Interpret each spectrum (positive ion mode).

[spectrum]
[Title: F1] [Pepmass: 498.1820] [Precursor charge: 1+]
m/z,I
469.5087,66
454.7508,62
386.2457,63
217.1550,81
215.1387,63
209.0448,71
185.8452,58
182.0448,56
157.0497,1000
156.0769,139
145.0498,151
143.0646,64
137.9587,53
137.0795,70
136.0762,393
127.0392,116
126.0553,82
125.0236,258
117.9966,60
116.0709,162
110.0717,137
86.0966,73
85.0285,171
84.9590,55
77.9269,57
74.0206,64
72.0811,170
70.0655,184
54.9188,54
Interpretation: The ion is C19H32NO14+. Elutes at 0.5 min.
Peaks:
- m/z 85.0285 C4H5O2+
- m/z 125.0236 C6H5O3+
- m/z 127.0392 C6H7O3+
- m/z 145.0498 C6H9O4+
- m/z 157.0497 C7H9O4+
- m/z 182.0448 C8H8NO4+
- m/z 209.0448 C10H9O5+

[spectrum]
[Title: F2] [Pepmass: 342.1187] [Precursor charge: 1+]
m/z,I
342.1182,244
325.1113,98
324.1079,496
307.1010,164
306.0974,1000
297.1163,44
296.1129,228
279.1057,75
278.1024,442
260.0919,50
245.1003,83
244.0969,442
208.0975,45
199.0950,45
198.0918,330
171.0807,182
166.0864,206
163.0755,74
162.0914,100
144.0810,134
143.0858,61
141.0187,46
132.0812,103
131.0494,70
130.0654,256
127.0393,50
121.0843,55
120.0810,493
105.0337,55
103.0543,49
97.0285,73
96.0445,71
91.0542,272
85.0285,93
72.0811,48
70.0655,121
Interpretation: Ion C15H20NO8+, likely [M+H]+ of C15H19NO8; structure open. Likely class: Carboxylic acids and derivatives. Elutes at 0.5 min.
Peaks:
- m/z 70.0655 C4H8N+
- m/z 72.0811 C4H10N+
- m/z 85.0285 C4H5O2+
- m/z 91.0542 C7H7+
- m/z 96.0445 C5H6NO+
- m/z 97.0285 C5H5O2+
- m/z 103.0543 C8H7+
- m/z 105.0337 C7H5O+
- m/z 120.0810 C8H10N+
- m/z 127.0393 C6H7O3+
- m/z 130.0654 C9H8N+
- m/z 131.0494 C9H7O+
- m/z 132.0812 C9H10N+
- m/z 141.0187 C6H5O4+
- m/z 143.0858 C11H11+
- m/z 144.0810 C10H10N+
- m/z 162.0914 C10H12NO+
- m/z 163.0755 C10H11O2+
- m/z 166.0864 C9H12NO2+
- m/z 171.0807 C12H11O+
- m/z 198.0918 C13H12NO+
- m/z 208.0975 C11H14NO3+
- m/z 244.0969 C14H14NO3+
- m/z 260.0919 C14H14NO4+
- m/z 278.1024 C14H16NO5+
- m/z 296.1129 C14H18NO6+
- m/z 306.0974 C15H16NO6+
- m/z 324.1079 C15H18NO7+
- m/z 342.1182 C15H20NO8+ (precursor)
Structure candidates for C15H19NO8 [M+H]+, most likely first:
- O=C(O)C(Cc1ccccc1)NCC(=O)C(O)C(O)C(O)C(=O)O 0.13
- O=C(O)C(Cc1ccccc1)NC(=O)C1OC(O)C(O)C(O)C1O (in silico) 0.11
- not listed 0.76

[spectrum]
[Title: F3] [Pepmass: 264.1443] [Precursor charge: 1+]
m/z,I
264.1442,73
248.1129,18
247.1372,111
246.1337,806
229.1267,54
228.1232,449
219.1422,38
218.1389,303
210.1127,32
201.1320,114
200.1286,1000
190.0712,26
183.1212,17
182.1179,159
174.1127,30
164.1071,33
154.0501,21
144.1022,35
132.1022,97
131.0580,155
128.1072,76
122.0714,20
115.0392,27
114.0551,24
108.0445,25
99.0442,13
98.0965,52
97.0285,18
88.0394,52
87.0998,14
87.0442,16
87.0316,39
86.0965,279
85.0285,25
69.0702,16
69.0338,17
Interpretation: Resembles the [M+H]+ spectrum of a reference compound (CC(C)(C)C(N)C(=O)OCC(=O)C(O)C(O)C(O)CO, m/z 294.1547); the precursor differs by -CH2O. 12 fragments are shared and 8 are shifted. Formula C11H21NO6, [M+H]+. The link is tentative. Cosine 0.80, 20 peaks. Elutes at 0.4 min.
Peaks:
- m/z 69.0702 C5H9+
- m/z 85.0285 C4H5O2+
- m/z 86.0965 C5H12N+
- m/z 97.0285 C5H5O2+
- m/z 98.0965 C6H12N+
- m/z 128.1072 C7H14NO+
- m/z 132.1022 C6H14NO2+
- m/z 144.1022 C7H14NO2+
- m/z 164.1071 C10H14NO+
- m/z 182.1179 C10H16NO2+
- m/z 200.1286 C10H18NO3+
- m/z 210.1127 C11H16NO3+
- m/z 218.1389 C10H20NO4+
- m/z 228.1232 C11H18NO4+
- m/z 246.1337 C11H20NO5+
- m/z 264.1442 C11H22NO6+ (precursor)

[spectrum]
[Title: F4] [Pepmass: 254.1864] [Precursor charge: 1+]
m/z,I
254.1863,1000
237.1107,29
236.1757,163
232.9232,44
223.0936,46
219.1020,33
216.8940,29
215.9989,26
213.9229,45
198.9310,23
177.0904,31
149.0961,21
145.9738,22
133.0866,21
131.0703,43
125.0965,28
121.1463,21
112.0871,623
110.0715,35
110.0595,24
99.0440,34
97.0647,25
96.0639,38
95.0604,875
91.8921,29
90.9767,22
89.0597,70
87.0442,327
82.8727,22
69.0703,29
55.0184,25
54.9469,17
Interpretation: Ion C13H24N3O2+, likely [M+H]+ of C13H23N3O2; structure open. Elutes at 1.4 min.
Peaks:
- m/z 87.0442 C4H7O2+
- m/z 95.0604 C5H7N2+
- m/z 112.0871 C5H10N3+
- m/z 236.1757 C13H22N3O+
- m/z 254.1863 C13H24N3O2+ (precursor)
Structure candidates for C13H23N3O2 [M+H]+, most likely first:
- CCCCCC(O)CC(=O)NCCc1cnc[nH]1 (in silico) 0.13
- not listed 0.87

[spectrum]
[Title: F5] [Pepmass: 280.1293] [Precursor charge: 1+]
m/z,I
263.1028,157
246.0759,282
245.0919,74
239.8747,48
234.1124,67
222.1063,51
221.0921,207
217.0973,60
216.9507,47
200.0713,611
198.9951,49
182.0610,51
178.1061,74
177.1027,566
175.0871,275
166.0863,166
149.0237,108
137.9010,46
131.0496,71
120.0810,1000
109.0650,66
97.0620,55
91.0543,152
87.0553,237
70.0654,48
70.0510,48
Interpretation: Formula C13H17N3O4, ion [M+H]+. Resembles asparaginyl-phenylalanine (NC(=O)CC(N)C(=O)NC(Cc1ccccc1)C(=O)O) but not peak for peak; possibly an isomer. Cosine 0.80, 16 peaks. Elutes at 1.0 min.
Peaks:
- m/z 70.0654 C4H8N+
- m/z 87.0553 C3H7N2O+
- m/z 91.0543 C7H7+
- m/z 120.0810 C8H10N+
- m/z 131.0496 C9H7O+
- m/z 149.0237 C8H5O3+
- m/z 166.0863 C9H12NO2+
- m/z 175.0871 C10H11N2O+
- m/z 177.1027 C10H13N2O+
- m/z 182.0610 C12H8NO+
- m/z 200.0713 C12H10NO2+
- m/z 217.0973 C12H13N2O2+
- m/z 221.0921 C11H13N2O3+
- m/z 245.0919 C13H13N2O3+
- m/z 263.1028 C13H15N2O4+

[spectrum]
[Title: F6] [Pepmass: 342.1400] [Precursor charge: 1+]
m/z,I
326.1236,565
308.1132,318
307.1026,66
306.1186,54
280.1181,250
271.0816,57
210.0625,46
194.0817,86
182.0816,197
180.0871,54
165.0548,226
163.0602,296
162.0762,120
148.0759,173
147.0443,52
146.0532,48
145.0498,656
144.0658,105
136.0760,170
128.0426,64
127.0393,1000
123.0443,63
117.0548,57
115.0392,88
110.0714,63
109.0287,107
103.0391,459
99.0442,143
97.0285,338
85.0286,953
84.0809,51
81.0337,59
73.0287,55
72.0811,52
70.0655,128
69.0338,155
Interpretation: Ion C12H24NO10+, likely [M+NH4]+ of C12H20O10; structure open. Elutes at 0.3 min.
Peaks:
- m/z 69.0338 C4H5O+
- m/z 73.0287 C3H5O2+
- m/z 81.0337 C5H5O+
- m/z 85.0286 C4H5O2+
- m/z 97.0285 C5H5O2+
- m/z 99.0442 C5H7O2+
- m/z 103.0391 C4H7O3+
- m/z 109.0287 C6H5O2+
- m/z 115.0392 C5H7O3+
- m/z 117.0548 C5H9O3+
- m/z 123.0443 C7H7O2+
- m/z 127.0393 C6H7O3+
- m/z 145.0498 C6H9O4+
- m/z 147.0443 C9H7O2+
- m/z 162.0762 C6H12NO4+
- m/z 163.0602 C6H11O5+
- m/z 165.0548 C9H9O3+
- m/z 180.0871 C6H14NO5+
- m/z 182.0816 C9H12NO3+
- m/z 194.0817 C10H12NO3+
- m/z 271.0816 C12H15O7+
- m/z 306.1186 C12H20NO8+
- m/z 307.1026 C12H19O9+

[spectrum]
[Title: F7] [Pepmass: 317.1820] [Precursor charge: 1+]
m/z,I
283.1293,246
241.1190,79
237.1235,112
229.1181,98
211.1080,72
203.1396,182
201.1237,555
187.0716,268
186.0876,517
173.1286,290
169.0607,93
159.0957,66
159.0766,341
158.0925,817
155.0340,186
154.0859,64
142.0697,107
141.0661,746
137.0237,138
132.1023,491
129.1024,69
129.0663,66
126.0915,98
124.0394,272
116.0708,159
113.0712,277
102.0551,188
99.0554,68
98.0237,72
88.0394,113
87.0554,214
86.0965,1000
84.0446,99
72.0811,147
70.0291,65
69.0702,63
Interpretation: Ion C13H25N4O5+, likely [M+H]+ of C13H24N4O5; structure open. Elutes at 0.9 min.
Peaks:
- m/z 69.0702 C5H9+
- m/z 70.0291 C3H4NO+
- m/z 72.0811 C4H10N+
- m/z 84.0446 C4H6NO+
- m/z 86.0965 C5H12N+
- m/z 87.0554 C3H7N2O+
- m/z 88.0394 C3H6NO2+
- m/z 98.0237 C4H4NO2+
- m/z 99.0554 C4H7N2O+
- m/z 102.0551 C4H8NO2+
- m/z 113.0712 C5H9N2O+
- m/z 116.0708 C5H10NO2+
- m/z 124.0394 C6H6NO2+
- m/z 126.0915 C7H12NO+
- m/z 129.0663 C5H9N2O2+
- m/z 129.1024 C6H13N2O+
- m/z 132.1023 C6H14NO2+
- m/z 137.0237 C7H5O3+
- m/z 141.0661 C6H9N2O2+
- m/z 154.0859 C8H12NO2+
- m/z 155.0340 C7H7O4+
- m/z 158.0925 C6H12N3O2+
- m/z 159.0766 C6H11N2O3+
- m/z 169.0607 C7H9N2O3+
- m/z 173.1286 C8H17N2O2+
- m/z 186.0876 C7H12N3O3+
- m/z 187.0716 C7H11N2O4+
- m/z 201.1237 C9H17N2O3+
- m/z 203.1396 C9H19N2O3+
- m/z 211.1080 C10H15N2O3+
- m/z 229.1181 C10H17N2O4+
- m/z 237.1235 C12H17N2O3+
- m/z 241.1190 C11H17N2O4+
Structure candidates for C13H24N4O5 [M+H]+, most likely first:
- Asn-Ala-Ile, CCC(C)C(NC(=O)C(C)NC(=O)C(N)CC(N)=O)C(=O)O 0.11
- Asn-Ala-Leu, CC(C)CC(NC(=O)C(C)NC(=O)C(N)CC(N)=O)C(=O)O 0.11
- not listed 0.78

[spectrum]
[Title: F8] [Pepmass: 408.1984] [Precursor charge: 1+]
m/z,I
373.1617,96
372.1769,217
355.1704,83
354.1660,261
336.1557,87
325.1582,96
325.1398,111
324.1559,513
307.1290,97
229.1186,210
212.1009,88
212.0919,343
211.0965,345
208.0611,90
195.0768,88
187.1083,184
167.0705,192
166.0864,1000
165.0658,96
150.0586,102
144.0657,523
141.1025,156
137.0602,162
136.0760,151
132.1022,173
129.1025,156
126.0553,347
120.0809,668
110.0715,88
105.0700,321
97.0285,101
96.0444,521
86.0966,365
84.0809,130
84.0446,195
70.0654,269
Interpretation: Ion C16H30N3O9+, likely [M+H]+ of C16H29N3O9; structure open. Elutes at 0.5 min.
Peaks:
- m/z 70.0654 C4H8N+
- m/z 84.0446 C4H6NO+
- m/z 84.0809 C5H10N+
- m/z 86.0966 C5H12N+
- m/z 96.0444 C5H6NO+
- m/z 97.0285 C5H5O2+
- m/z 105.0700 C8H9+
- m/z 110.0715 C5H8N3+
- m/z 120.0809 C8H10N+
- m/z 126.0553 C6H8NO2+
- m/z 129.1025 C6H13N2O+
- m/z 132.1022 C6H14NO2+
- m/z 136.0760 C8H10NO+
- m/z 137.0602 C8H9O2+
- m/z 141.1025 C7H13N2O+
- m/z 144.0657 C6H10NO3+
- m/z 165.0658 C8H9N2O2+
- m/z 166.0864 C9H12NO2+
- m/z 167.0705 C9H11O3+
- m/z 187.1083 C8H15N2O3+
- m/z 195.0768 C9H11N2O3+
- m/z 208.0611 C10H10NO4+
- m/z 211.0965 C11H15O4+
- m/z 212.0919 C10H14NO4+
- m/z 229.1186 C10H17N2O4+
- m/z 307.1290 C15H19N2O5+
- m/z 324.1559 C15H22N3O5+
- m/z 325.1398 C15H21N2O6+
- m/z 336.1557 C16H22N3O5+
- m/z 354.1660 C16H24N3O6+
- m/z 372.1769 C16H26N3O7+
- m/z 373.1617 C16H25N2O8+

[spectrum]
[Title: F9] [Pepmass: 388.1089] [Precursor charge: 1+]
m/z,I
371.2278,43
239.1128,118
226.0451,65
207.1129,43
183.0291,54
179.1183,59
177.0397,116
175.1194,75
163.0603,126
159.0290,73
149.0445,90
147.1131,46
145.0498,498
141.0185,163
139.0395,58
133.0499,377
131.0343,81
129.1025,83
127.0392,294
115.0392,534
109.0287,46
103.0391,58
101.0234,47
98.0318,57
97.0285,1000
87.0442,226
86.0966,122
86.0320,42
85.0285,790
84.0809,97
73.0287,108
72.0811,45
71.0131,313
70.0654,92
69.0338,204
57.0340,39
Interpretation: Best ion formula, uncertain: C12H22NO13+. Elutes at 0.3 min.
Peaks:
- m/z 69.0338 C4H5O+
- m/z 70.0654 C4H8N+
- m/z 71.0131 C3H3O2+
- m/z 72.0811 C4H10N+
- m/z 73.0287 C3H5O2+
- m/z 84.0809 C5H10N+
- m/z 85.0285 C4H5O2+
- m/z 86.0966 C5H12N+
- m/z 87.0442 C4H7O2+
- m/z 97.0285 C5H5O2+
- m/z 101.0234 C4H5O3+
- m/z 103.0391 C4H7O3+
- m/z 109.0287 C6H5O2+
- m/z 115.0392 C5H7O3+
- m/z 127.0392 C6H7O3+
- m/z 131.0343 C5H7O4+
- m/z 133.0499 C5H9O4+
- m/z 139.0395 C7H7O3+
- m/z 141.0185 C6H5O4+
- m/z 145.0498 C6H9O4+
- m/z 149.0445 C5H9O5+
- m/z 159.0290 C6H7O5+
- m/z 163.0603 C6H11O5+
- m/z 177.0397 C6H9O6+
- m/z 183.0291 C8H7O5+
- m/z 239.1128 C9H19O7+

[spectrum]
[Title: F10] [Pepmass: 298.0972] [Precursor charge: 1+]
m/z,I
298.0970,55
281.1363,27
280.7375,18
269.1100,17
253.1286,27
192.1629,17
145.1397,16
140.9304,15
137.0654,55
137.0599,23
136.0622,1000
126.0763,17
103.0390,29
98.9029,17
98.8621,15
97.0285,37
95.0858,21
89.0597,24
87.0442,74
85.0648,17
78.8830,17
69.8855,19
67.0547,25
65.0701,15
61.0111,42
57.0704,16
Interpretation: 5'-methylthioadenosine, CSCC1OC(n2cnc3c(N)ncnc32)C(O)C1O; C11H15N5O3S, [M+H]+. No standard was run. Elutes at 1.2 min.
Peaks:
- m/z 61.0111 C2H5S+
- m/z 87.0442 C4H7O2+
- m/z 136.0622 C5H6N5+ protonated adenine
- m/z 298.0970 C11H16N5O3S+ (precursor)
Structure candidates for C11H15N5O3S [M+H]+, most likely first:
- 5'-methylthioadenosine, CSCC1OC(n2cnc3c(N)ncnc32)C(O)C1O 0.91
- not listed 0.09

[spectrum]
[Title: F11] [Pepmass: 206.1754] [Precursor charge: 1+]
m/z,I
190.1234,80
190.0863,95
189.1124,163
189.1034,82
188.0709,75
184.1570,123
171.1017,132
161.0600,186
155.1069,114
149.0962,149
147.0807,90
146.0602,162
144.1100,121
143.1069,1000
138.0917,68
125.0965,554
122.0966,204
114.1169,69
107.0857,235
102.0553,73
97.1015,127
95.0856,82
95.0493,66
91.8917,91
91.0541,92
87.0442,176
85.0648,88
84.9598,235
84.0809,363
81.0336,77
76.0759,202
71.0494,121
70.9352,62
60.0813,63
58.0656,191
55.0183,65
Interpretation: The ion is C10H24NO3+. Elutes at 1.0 min.
Peaks:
- m/z 55.0183 C3H3O+
- m/z 71.0494 C4H7O+
- m/z 81.0336 C5H5O+
- m/z 85.0648 C5H9O+
- m/z 87.0442 C4H7O2+
- m/z 91.0541 C7H7+
- m/z 95.0493 C6H7O+
- m/z 95.0856 C7H11+
- m/z 97.1015 C7H13+
- m/z 107.0857 C8H11+
- m/z 125.0965 C8H13O+
- m/z 143.1069 C8H15O2+

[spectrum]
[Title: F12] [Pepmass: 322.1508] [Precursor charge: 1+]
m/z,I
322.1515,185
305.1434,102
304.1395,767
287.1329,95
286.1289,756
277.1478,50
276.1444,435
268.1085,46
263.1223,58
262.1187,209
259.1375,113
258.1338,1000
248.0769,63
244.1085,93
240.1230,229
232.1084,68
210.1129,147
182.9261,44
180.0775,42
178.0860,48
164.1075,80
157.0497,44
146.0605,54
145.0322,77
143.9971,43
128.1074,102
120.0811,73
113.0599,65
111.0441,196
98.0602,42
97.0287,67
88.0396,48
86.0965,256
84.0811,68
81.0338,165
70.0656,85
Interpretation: Ion C13H24NO8+, likely [M+H]+ of C13H23NO8; structure open. Elutes at 0.6 min.
Peaks:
- m/z 70.0656 C4H8N+
- m/z 81.0338 C5H5O+
- m/z 84.0811 C5H10N+
- m/z 86.0965 C5H12N+
- m/z 88.0396 C3H6NO2+
- m/z 97.0287 C5H5O2+
- m/z 98.0602 C5H8NO+
- m/z 111.0441 C6H7O2+
- m/z 113.0599 C6H9O2+
- m/z 120.0811 C8H10N+
- m/z 128.1074 C7H14NO+
- m/z 146.0605 C9H8NO+
- m/z 157.0497 C7H9O4+
- m/z 164.1075 C10H14NO+
- m/z 178.0860 C10H12NO2+
- m/z 210.1129 C11H16NO3+
- m/z 240.1230 C12H18NO4+
- m/z 248.0769 C9H14NO7+
- m/z 258.1338 C12H20NO5+
- m/z 276.1444 C12H22NO6+
- m/z 286.1289 C13H20NO6+
- m/z 304.1395 C13H22NO7+
- m/z 322.1515 C13H24NO8+ (precursor)

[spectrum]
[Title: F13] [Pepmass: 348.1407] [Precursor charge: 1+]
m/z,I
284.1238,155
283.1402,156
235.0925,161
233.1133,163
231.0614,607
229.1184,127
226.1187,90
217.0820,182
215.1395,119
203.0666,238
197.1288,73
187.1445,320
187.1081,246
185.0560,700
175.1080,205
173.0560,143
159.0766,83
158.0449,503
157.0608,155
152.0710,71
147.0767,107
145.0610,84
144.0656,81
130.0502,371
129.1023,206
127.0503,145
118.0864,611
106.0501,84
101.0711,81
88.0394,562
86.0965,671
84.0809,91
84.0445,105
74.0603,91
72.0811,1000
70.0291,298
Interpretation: Ion C13H22N3O8+, likely [M+H]+ of C13H21N3O8; structure open. Elutes at 0.4 min.
Peaks:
- m/z 70.0291 C3H4NO+
- m/z 72.0811 C4H10N+
- m/z 74.0603 C3H8NO+
- m/z 84.0445 C4H6NO+
- m/z 84.0809 C5H10N+
- m/z 86.0965 C5H12N+
- m/z 88.0394 C3H6NO2+
- m/z 101.0711 C4H9N2O+
- m/z 106.0501 C3H8NO3+
- m/z 118.0864 C5H12NO2+
- m/z 127.0503 C5H7N2O2+
- m/z 129.1023 C6H13N2O+
- m/z 130.0502 C5H8NO3+
- m/z 144.0656 C6H10NO3+
- m/z 145.0610 C5H9N2O3+
- m/z 147.0767 C5H11N2O3+
- m/z 152.0710 C8H10NO2+
- m/z 157.0608 C6H9N2O3+
- m/z 158.0449 C6H8NO4+
- m/z 159.0766 C6H11N2O3+
- m/z 173.0560 C6H9N2O4+
- m/z 175.1080 C7H15N2O3+
- m/z 185.0560 C7H9N2O4+
- m/z 187.1081 C8H15N2O3+
- m/z 187.1445 C9H19N2O2+
- m/z 197.1288 C10H17N2O2+
- m/z 203.0666 C7H11N2O5+
- m/z 215.1395 C10H19N2O3+
- m/z 217.0820 C8H13N2O5+
- m/z 226.1187 C10H16N3O3+
- m/z 229.1184 C10H17N2O4+
- m/z 231.0614 C8H11N2O6+
- m/z 233.1133 C9H17N2O5+
- m/z 235.0925 C8H15N2O6+
- m/z 284.1238 C12H18N3O5+
Structure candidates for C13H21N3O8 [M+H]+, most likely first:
- Asp-Asp-Val, CC(C)C(NC(=O)C(CC(=O)O)NC(=O)C(N)CC(=O)O)C(=O)O 0.47
- not listed 0.53

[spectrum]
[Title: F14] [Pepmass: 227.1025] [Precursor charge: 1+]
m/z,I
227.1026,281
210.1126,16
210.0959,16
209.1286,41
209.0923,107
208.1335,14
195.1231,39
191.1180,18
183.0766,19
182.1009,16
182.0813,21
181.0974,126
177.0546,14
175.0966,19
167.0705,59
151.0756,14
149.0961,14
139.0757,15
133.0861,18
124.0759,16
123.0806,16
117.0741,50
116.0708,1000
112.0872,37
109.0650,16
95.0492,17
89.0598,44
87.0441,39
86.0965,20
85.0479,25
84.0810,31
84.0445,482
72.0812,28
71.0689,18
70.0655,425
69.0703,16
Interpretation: [M+H]+, C10H14N2O4, O=C1CCC(C(=O)N2CCCC2C(=O)O)N1, PyroGlu-Pro [level 2]. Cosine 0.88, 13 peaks. Elutes at 0.6 min.
Peaks:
- m/z 70.0655 C4H8N+ pyrrolinium (proline/pyrrolidine immonium)
- m/z 72.0812 C4H10N+
- m/z 84.0445 C4H6NO+
- m/z 84.0810 C5H10N+
- m/z 86.0965 C5H12N+
- m/z 116.0708 C5H10NO2+
- m/z 167.0705 C9H11O3+
- m/z 181.0974 C9H13N2O2+
- m/z 182.0813 C9H12NO3+
- m/z 209.0923 C10H13N2O3+
- m/z 227.1026 C10H15N2O4+ (precursor)

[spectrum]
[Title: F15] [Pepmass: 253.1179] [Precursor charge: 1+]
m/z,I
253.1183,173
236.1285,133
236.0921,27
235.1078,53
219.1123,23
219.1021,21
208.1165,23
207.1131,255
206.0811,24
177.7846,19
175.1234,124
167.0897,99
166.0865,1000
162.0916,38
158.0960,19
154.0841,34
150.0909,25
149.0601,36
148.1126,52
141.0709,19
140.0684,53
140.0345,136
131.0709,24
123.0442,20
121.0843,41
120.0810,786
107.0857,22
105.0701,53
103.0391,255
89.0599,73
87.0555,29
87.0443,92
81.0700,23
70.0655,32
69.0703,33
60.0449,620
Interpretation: Tentative: Ser-phe (C12H16N2O4, [M+H]+), NC(CO)C(=O)NC(Cc1ccccc1)C(=O)O, or a close isomer. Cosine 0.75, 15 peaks. Elutes at 0.9 min.
Peaks:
- m/z 60.0449 C2H6NO+
- m/z 69.0703 C5H9+
- m/z 70.0655 C4H8N+
- m/z 81.0700 C6H9+
- m/z 87.0555 C3H7N2O+
- m/z 105.0701 C8H9+
- m/z 120.0810 C8H10N+
- m/z 149.0601 C9H9O2+
- m/z 150.0909 C9H12NO+
- m/z 162.0916 C10H12NO+
- m/z 166.0865 C9H12NO2+
- m/z 207.1131 C11H15N2O2+
- m/z 235.1078 C12H15N2O3+
- m/z 253.1183 C12H17N2O4+ (precursor)

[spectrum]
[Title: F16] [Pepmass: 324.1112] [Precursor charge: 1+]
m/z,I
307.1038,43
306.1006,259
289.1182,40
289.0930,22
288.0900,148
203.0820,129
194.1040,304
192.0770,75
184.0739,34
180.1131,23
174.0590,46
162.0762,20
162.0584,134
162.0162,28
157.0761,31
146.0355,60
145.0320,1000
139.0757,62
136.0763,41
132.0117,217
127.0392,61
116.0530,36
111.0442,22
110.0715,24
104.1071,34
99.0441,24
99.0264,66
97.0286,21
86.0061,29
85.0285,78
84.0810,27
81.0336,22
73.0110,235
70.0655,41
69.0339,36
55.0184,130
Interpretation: Ion C12H22NO7S+, likely [M+H]+ of C12H21NO7S; structure open. Elutes at 0.5 min.
Peaks:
- m/z 55.0184 C3H3O+
- m/z 70.0655 C4H8N+
- m/z 73.0110 C3H5S+
- m/z 85.0285 C4H5O2+
- m/z 99.0264 C5H7S+
- m/z 127.0392 C6H7O3+
- m/z 132.0117 C4H6NO2S+
- m/z 136.0763 C8H10NO+
- m/z 139.0757 C8H11O2+
- m/z 145.0320 C6H9O2S+
- m/z 162.0584 C6H12NO2S+
- m/z 174.0590 C7H12NO2S+
- m/z 288.0900 C12H18NO5S+
- m/z 306.1006 C12H20NO6S+
Structure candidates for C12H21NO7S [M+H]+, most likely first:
- C=CCSCC(NCC(=O)C(O)C(O)C(O)CO)C(=O)O 0.26
- C=CCSCC(NCC1(O)OCC(O)C(O)C1O)C(=O)O 0.08
- C=CCSCC(NCC1(O)OC(CO)C(O)C1O)C(=O)O (in silico) 0.03
- not listed 0.63

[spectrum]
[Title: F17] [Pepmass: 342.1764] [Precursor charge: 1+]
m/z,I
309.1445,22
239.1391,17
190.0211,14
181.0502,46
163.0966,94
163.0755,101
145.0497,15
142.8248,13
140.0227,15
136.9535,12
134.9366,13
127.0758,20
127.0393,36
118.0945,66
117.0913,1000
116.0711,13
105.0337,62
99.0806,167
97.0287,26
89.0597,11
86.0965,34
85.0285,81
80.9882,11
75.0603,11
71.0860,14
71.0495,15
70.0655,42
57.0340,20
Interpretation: Ion C13H28NO9+, likely [M+NH4]+ of C13H24O9; structure open. Elutes at 1.1 min.
Peaks:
- m/z 85.0285 C4H5O2+
- m/z 99.0806 C6H11O+
- m/z 105.0337 C7H5O+
- m/z 117.0913 C6H13O2+
- m/z 163.0755 C10H11O2+
- m/z 163.0966 C7H15O4+
- m/z 181.0502 C9H9O4+

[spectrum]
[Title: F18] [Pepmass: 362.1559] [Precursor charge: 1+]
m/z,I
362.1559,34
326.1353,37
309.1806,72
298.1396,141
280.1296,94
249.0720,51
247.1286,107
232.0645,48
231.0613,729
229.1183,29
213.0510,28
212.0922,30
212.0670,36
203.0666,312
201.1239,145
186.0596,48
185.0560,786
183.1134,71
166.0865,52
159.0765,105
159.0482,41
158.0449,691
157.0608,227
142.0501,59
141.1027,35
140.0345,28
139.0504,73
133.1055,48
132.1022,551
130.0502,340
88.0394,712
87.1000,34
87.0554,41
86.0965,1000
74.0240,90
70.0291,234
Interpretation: Ion C14H24N3O8+, likely [M+H]+ of C14H23N3O8; structure open. Elutes at 0.9 min.
Peaks:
- m/z 70.0291 C3H4NO+
- m/z 74.0240 C2H4NO2+
- m/z 86.0965 C5H12N+
- m/z 87.0554 C3H7N2O+
- m/z 88.0394 C3H6NO2+
- m/z 130.0502 C5H8NO3+
- m/z 132.1022 C6H14NO2+
- m/z 139.0504 C6H7N2O2+
- m/z 142.0501 C6H8NO3+
- m/z 157.0608 C6H9N2O3+
- m/z 158.0449 C6H8NO4+
- m/z 159.0765 C6H11N2O3+
- m/z 166.0865 C9H12NO2+
- m/z 183.1134 C9H15N2O2+
- m/z 185.0560 C7H9N2O4+
- m/z 201.1239 C9H17N2O3+
- m/z 203.0666 C7H11N2O5+
- m/z 231.0613 C8H11N2O6+
- m/z 247.1286 C10H19N2O5+
- m/z 249.0720 C8H13N2O7+
- m/z 280.1296 C13H18N3O4+
- m/z 298.1396 C13H20N3O5+
- m/z 362.1559 C14H24N3O8+ (precursor)
Structure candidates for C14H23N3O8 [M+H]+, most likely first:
- Asp-Asp-Ile, CCC(C)C(NC(=O)C(CC(=O)O)NC(=O)C(N)CC(=O)O)C(=O)O 0.13
- Asp-Asp-Leu, CC(C)CC(NC(=O)C(CC(=O)O)NC(=O)C(N)CC(=O)O)C(=O)O 0.11
- not listed 0.76

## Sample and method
Organism: Homo sapiens
Acquired on: Q Exactive
Study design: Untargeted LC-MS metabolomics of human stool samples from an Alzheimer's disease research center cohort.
Material: stool
Project: U19 Stanford ADRC Samples
Tags: metabolomics, stool samples
MassIVE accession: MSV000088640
